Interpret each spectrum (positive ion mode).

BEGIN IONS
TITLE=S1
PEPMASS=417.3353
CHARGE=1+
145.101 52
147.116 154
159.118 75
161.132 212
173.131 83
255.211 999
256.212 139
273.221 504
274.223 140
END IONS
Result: Fragments: 273.221 C19H29O+, 255.211 C19H27+. Formula C27H44O3, ion [M+H]+. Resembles Tigogenin (CC1CCC2(OC1)OC1CC3C4CCC5CC(O)CCC5(C)C4CCC3(C)C1C2C) but not peak for peak; possibly an isomer. RT = 8.4 min

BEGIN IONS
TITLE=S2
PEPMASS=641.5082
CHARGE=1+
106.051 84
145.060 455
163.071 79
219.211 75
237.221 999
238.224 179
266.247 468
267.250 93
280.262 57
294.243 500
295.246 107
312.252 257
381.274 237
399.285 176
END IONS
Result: Peaks explained: 294.243 C18H32NO2+, 266.247 C17H32NO+, 237.221 C16H29O+, 145.060 C5H9N2O3+. The ion is C36H69N2O7+. (p = 1.00). RT = 9.8 min

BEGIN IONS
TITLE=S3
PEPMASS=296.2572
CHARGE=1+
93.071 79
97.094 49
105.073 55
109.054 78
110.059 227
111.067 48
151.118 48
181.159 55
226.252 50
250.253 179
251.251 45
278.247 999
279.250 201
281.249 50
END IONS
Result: Fragments: 278.247 C18H32NO+, 250.253 C17H32N+, 181.159 C12H21O+. The ion is C18H34NO2+. (p = 1.00). RT = 6.9 min

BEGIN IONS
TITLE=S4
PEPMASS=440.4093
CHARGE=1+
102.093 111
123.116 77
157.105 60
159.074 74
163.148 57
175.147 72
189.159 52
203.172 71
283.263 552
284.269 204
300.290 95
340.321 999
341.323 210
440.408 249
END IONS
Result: Peaks explained: 340.321 C21H42NO2+, 300.290 C18H38NO2+, 283.263 C18H35O2+, 123.116 C9H15+. Ion C27H54NO3+, likely [M+H]+ of C27H53NO3; structure open. (p = 0.92). RT = 7.0 min.
Candidates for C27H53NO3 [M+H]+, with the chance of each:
- CCCCCCCCCCCCCCCC(=O)OCCN1C(C)(C)CC(O)CC1(C)C (in silico), p=21%
- none of these, p=79%

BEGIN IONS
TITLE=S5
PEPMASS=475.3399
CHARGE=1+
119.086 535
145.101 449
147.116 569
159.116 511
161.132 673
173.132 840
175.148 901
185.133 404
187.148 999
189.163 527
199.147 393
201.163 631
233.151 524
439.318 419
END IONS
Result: Assigned ions: 201.163 C15H21+, 187.148 C14H19+, 175.148 C13H19+, 173.132 C13H17+, 161.132 C12H17+, 147.116 C11H15+. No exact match. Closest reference: ilexgeninA, CC1CCC2(C(=O)O)CCC3(C)C(=CCC4C5(C)CCC(O)C(C)(C(=O)O)C5CCC43C)C2C1(C)O ([M+H]+ 503.3367), shifted by -27.9949 (-CO). That gives C29H46O5 ([M+H]+). The link is tentative. RT = 5.4 min

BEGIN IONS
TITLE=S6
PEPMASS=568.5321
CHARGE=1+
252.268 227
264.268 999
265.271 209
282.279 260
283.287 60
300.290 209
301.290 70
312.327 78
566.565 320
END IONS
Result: Fragments: 282.279 C18H36NO+, 264.268 C18H34N+. Ion C35H70NO4+, likely [M+H]+ of C35H69NO4; structure open. (p = 0.92). RT = 10.1 min.
Candidates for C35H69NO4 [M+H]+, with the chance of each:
- CCCCCCCCCCCCCC=CC(O)C(CO)NC(=O)CCCCCCCCCCCCCCCOC, p=18%
- none of these, p=82%

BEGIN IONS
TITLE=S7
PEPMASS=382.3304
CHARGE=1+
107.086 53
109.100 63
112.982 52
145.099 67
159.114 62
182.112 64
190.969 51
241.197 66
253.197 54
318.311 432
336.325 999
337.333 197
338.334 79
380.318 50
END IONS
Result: Fragment formulas: 336.325 C22H42NO+, 109.100 C8H13+, 107.086 C8H11+. The ion is C23H44NO3+. (p = 0.99). RT = 6.8 min

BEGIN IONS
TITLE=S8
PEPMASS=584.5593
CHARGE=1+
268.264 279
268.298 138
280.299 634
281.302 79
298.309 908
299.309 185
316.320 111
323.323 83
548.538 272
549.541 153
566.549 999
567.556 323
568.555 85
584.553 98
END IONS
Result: Fragments: 566.549 C36H72NO3+, 298.309 C19H40NO+, 280.299 C19H38N+. Ion C36H74NO4+, likely [M+H]+ of C36H73NO4; structure open. (p = 0.97). RT = 10.5 min

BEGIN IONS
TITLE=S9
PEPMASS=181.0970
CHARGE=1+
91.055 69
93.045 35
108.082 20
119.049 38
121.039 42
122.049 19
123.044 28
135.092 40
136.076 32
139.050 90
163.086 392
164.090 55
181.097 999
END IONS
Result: Peaks explained: 163.086 C9H11N2O+, 139.050 C6H7N2O2+, 121.039 C6H5N2O+, 91.055 C7H7+. The ion is C9H13N2O2+. (p = 1.00). RT = 0.4 min

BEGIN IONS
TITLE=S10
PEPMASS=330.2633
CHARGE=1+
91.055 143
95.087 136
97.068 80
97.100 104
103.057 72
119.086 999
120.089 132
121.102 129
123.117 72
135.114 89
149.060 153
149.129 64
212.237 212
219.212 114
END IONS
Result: Assigned ions: 212.237 C14H30N+, 149.060 C9H9O2+, 119.086 C9H11+, 91.055 C7H7+. The ion is C18H36NO4+. (p = 0.99). RT = 6.7 min

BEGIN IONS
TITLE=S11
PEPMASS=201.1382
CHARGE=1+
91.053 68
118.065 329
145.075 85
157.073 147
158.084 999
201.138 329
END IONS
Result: Assigned ions: 145.075 C9H9N2+, 118.065 C8H8N+, 91.053 C7H7+. Ion C13H17N2+, likely [M+H]+ of C13H16N2; structure open. (p = 0.98). RT = 3.3 min.
Candidates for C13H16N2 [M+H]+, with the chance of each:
- 2-butyl-5-phenyl-1H-imidazole, CCCCc1ncc(-c2ccccc2)[nH]1, p=46%
- 2-(2-methylpropyl)-5-phenyl-1H-imidazole, CC(C)Cc1ncc(-c2ccccc2)[nH]1, p=4%
- 2-butan-2-yl-5-phenyl-1H-imidazole, CCC(C)c1ncc(-c2ccccc2)[nH]1, p=3%
- none of these, p=47%

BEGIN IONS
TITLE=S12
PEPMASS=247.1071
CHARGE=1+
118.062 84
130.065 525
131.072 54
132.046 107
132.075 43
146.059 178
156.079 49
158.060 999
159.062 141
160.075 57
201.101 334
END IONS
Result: Main product ions: 201.101 C12H13N2O+, 158.060 C10H8NO+, 130.065 C9H8N+. Ion C13H15N2O3+, likely [M+H]+ of C13H14N2O3; structure open. (p = 0.88). RT = 0.9 min

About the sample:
Sample origin: Mus musculus
Acquired on: impact
Sample metadata: material: caecum tissue; extract: methanol-water (1:1); method: C18 RP-UHPLC, Bruker Maxis Impact, positive ESI; health: healthy
Title: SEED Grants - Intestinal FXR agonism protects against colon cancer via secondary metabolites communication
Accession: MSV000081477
